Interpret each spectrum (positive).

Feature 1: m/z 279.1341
strong (>30%): 147.0917 [C9H11N2+]
medium (5-30%): 111.0441 [C6H7O2+] 191.0701 [C11H11O3+] 219.0653 [C12H11O4+] 221.0446 261.0756 279.1348 [precursor]
weak (<5%): 99.0441 149.0598 163.0754 193.0495 195.0654 203.1181 233.0800 233.1314 247.1078 [C13H15N2O3+] 247.1439 261.1234 [C14H17N2O3+] 262.1066
Interpretation: Ion formula C14H19N2O4+; adduct and structure open. Confidence 0.99. Observed at 3.2 min.

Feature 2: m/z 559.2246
strong (>30%): 84.0446 [C4H6NO+] 144.0657 [C6H10NO3+] 150.0551 [C8H8NO2+] 182.0813 [C9H12NO3+] 255.0978 [C11H15N2O5+]
medium (5-30%): 116.0707 [C5H10NO2+] 122.0601 [C7H8NO+] 130.0500 [C5H8NO3+] 161.0923 [C6H13N2O3+] 168.0657 [C8H10NO3+] 195.0766 [C9H11N2O3+] 196.0606 [C9H10NO4+] 209.0925 [C10H13N2O3+] 210.0764 [C10H12NO4+] 213.0874 [C9H13N2O4+] 227.1028 [C10H15N2O4+] 269.1134 [C12H17N2O5+] 273.1084 [C11H17N2O6+] 287.1239 [C12H19N2O6+] 353.1349 [C16H21N2O7+] 467.1774 [C20H27N4O9+] 481.1951 499.2043 [C21H31N4O10+] 527.1987 [C22H31N4O11+]
weak (<5%): 102.0551 [C4H8NO2+] 241.0820 [C10H13N2O5+] 416.1665 [C17H26N3O9+] 482.1786
Interpretation: Ion C23H35N4O12+, likely [M+H]+ of C23H34N4O12; structure open. Confidence 0.90. Observed at 3.2 min.

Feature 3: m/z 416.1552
strong (>30%): 84.0446 144.0657 182.0812 [C9H12NO3+] 255.0983 273.1096 335.1129 [C17H19O7+] 363.1075 [C18H19O8+] 381.1187 [C18H21O9+]
medium (5-30%): 86.0966 102.0551 150.0551 [C8H8NO2+] 213.0901 227.1040 229.0866 243.1018 [C15H15O3+] 271.0967 [C16H15O4+] 275.0919 [C15H15O5+] 289.1074 [C16H17O5+] 303.0867 [C16H15O6+] 317.1022 [C17H17O6+] 317.1388 321.0979 [C16H17O7+] 345.0970 [C18H17O7+] 345.1342 353.1244 363.1452 381.1561 399.1282 [C18H23O10+]
Interpretation: Ion formula C18H26NO10+; adduct and structure open. Confidence 0.99. Observed at 3.2 min.

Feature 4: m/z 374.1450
strong (>30%): 247.0967 [C14H15O4+] 275.0919 [C15H15O5+] 293.1024 [C15H17O6+] 311.1130 [C15H19O7+] 321.0971 [C16H17O7+] 321.1339 339.1078 [C16H19O8+] 339.1448 357.1186 [C16H21O9+]
medium (5-30%): 86.0965 87.0442 [C4H7O2+] 89.0600 [C4H9O2+] 133.0861 [C6H13O3+] 189.0911 [C12H13O2+] 191.0701 [C11H11O3+] 201.0911 [C13H13O2+] 205.0858 [C12H13O3+] 215.1060 [C14H15O2+] 229.0860 [C14H13O3+] 233.0807 [C13H13O4+] 249.1124 [C14H17O4+] 261.0760 [C14H13O5+] 265.1075 [C14H17O5+] 275.1278 279.0873 [C14H15O6+] 293.1387 303.0868 [C16H15O6+] 303.1232
Interpretation: Ion formula C16H24NO9+; adduct and structure open. Confidence 1.00. Observed at 3.2 min.

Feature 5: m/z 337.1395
strong (>30%): 319.1288 [C16H19N2O5+] 337.1397 [precursor]
medium (5-30%): 111.0442 [C6H7O2+] 138.0914 [C8H12NO+] 139.0392 [C7H7O3+] 169.0497 [C8H9O4+] 259.1073 [C14H15N2O3+] 273.1203 [C12H19NO6+•] 275.1392 [C15H19N2O3+] 277.1187 [C14H17N2O4+] 287.1030 [C15H15N2O4+] 291.1333 [C15H19N2O4+] 292.1174 [C15H18NO5+] 301.1177 [C16H17N2O4+] 305.1137 [C15H17N2O5+] 305.1498 319.1650 320.1158
weak (<5%): 86.0965 [C5H12N+] 99.0441 [C5H7O2+] 101.0597 [C5H9O2+] 109.0649 [C7H9O+] 124.0758 [C7H10NO+] 157.1009 [C12H13+] 263.1033 [C13H15N2O4+] 274.1078 [C15H16NO4+] 287.1392 320.1553
Interpretation: Ion formula C16H21N2O6+; adduct and structure open. Confidence 0.97. Observed at 3.2 min.

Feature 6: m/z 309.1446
strong (>30%): 291.1337 [C15H19N2O4+] 309.1452 [precursor]
medium (5-30%): 86.0965 [C5H12N+] 124.0757 [C7H10NO+] 138.0914 [C8H12NO+] 160.0758 [C10H10NO+] 162.0912 [C10H12NO+] 202.1227 [C13H16NO+] 218.1179 [C13H16NO2+] 230.1179 [C14H16NO2+] 231.1157 246.1123 [C14H16NO3+] 247.1447 [C14H19N2O2+] 248.1287 [C14H18NO3+] 249.1235 [C13H17N2O3+] 259.1080 [C14H15N2O3+] 263.1389 [C14H19N2O3+] 264.1237 [C14H18NO4+] 265.1548 [C14H21N2O3+] 273.1215 277.1189 [C14H17N2O4+] 291.0976 291.1702 292.1157
weak (<5%): 140.0707 [C7H10NO2+] 204.1026 [C12H14NO2+] 245.1276 [C14H17N2O2+] 274.1078 [C15H16NO4+]
Interpretation: Ion formula C15H21N2O5+; adduct and structure open. Confidence 1.00. Observed at 3.2 min.

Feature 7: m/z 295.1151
strong (>30%): 134.0813 [C5H12NO3+] 136.0619 [C5H6N5+] 162.0412 [C6H4N5O+]
medium (5-30%): 116.0707 [C5H10NO2+] 134.0961
weak (<5%): 86.0966 102.0550 119.0352 120.0809 [C8H10N+] 124.0758 166.0864 232.0973 249.1261 250.1439 263.1029 263.1396 277.1181 277.1541 278.1027 278.1392
Interpretation: Ion C11H15N6O4+, likely [M+H]+ of C11H14N6O4; structure open. Confidence 0.98. Observed at 3.2 min.
Ranked candidates for C11H14N6O4 [M+H]+: 0.21 COC(=O)C(NC(=O)Nc1ncnc2nc[nH]c12)C(C)O (in silico) | 0.79 other

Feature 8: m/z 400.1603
strong (>30%): 85.0286 [C4H5O2+] 87.0442 [C4H7O2+] 99.0441 [C5H7O2+] 111.0441 [C6H7O2+] 127.0392 [C6H7O3+] 173.0448 [C7H9O5+] 301.1075 [C17H17O5+] 319.1181 [C17H19O6+] 337.1293 [C17H21O7+] 347.1132 [C18H19O7+] 365.0858 365.1244 [C18H21O8+] 383.1361
medium (5-30%): 83.0493 [C5H7O+] 141.0547 [C7H9O3+] 155.0340 [C7H7O4+] 187.0602 [C8H11O5+] 213.0909 [C14H13O2+] 229.1219 [C15H17O2+] 231.1017 [C14H15O3+] 255.1010 [C16H15O3+] 259.0970 [C15H15O4+] 273.1126 [C16H17O4+] 329.1021 [C18H17O6+] 347.1498 365.1613 383.0969 400.1636 [precursor]
Interpretation: Ion formula C18H26NO9+; adduct and structure open. Confidence 1.00. Observed at 3.2 min.

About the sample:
Source given for the study: environmental samples
Instrument: Q Exactive
Study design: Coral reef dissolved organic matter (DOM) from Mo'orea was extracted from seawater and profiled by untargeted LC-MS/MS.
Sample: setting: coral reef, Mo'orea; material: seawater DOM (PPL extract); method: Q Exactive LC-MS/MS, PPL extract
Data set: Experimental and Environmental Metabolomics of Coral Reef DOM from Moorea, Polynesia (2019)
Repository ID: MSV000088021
